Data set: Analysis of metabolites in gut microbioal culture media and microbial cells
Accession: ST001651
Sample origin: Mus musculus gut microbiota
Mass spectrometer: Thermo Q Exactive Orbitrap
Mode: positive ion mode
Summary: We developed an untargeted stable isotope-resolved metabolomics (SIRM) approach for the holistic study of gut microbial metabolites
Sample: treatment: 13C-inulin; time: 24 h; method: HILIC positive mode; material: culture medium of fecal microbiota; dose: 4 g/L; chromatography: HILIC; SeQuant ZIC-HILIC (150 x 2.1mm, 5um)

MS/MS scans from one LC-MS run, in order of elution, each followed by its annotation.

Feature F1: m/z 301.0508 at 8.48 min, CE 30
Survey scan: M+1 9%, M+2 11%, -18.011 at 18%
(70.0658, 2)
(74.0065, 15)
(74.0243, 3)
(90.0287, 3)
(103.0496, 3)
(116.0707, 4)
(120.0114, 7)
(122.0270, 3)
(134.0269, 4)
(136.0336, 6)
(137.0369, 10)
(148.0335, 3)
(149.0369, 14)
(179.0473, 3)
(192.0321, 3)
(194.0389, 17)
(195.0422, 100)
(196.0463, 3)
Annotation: No annotation.

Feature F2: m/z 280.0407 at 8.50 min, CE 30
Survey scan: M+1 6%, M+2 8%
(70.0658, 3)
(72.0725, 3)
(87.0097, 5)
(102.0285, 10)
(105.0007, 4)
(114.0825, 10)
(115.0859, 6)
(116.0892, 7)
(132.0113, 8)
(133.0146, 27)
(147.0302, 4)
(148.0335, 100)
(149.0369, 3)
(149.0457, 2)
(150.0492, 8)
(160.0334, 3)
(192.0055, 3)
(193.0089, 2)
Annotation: Not annotated.

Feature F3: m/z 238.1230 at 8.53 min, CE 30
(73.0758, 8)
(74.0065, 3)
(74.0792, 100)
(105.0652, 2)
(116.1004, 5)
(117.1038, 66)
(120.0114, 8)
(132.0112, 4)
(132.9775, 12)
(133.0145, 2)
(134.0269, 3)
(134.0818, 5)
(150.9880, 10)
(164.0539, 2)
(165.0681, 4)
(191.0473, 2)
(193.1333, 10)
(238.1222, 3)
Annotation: Not annotated.

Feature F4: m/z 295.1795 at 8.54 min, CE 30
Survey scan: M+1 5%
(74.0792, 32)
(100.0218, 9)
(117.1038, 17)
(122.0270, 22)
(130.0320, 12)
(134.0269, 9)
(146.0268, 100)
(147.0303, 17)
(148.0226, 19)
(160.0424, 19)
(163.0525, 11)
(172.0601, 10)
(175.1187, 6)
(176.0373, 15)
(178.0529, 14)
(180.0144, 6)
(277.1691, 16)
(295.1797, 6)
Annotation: Unassigned.

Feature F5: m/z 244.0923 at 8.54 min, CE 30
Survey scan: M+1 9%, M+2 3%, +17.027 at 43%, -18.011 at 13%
(70.0658, 40) "C4H8N+"
(74.0065, 6)
(84.0449, 10) "C4H6NO+"
(116.0707, 19) "C5H10NO2+"
(120.0114, 15)
(134.9842, 11)
(136.9909, 8)
(139.0500, 8) "C6H7N2O2+"
(140.0162, 6)
(152.9947, 6)
(167.0449, 15) "C7H7N2O3+ loss of C2H7NO2"
(181.0605, 9) "C8H9N2O3+ loss of CH5NO2"
(199.1074, 10)
(209.0553, 100) "C9H9N2O4+ loss of H2O + NH3"
(210.0590, 11)
(226.0818, 6) "C9H12N3O4+ loss of H2O"
(227.0658, 24) "C9H11N2O5+ loss of NH3"
(227.1022, 15)
Annotation: The ion is C9H14N3O5+.
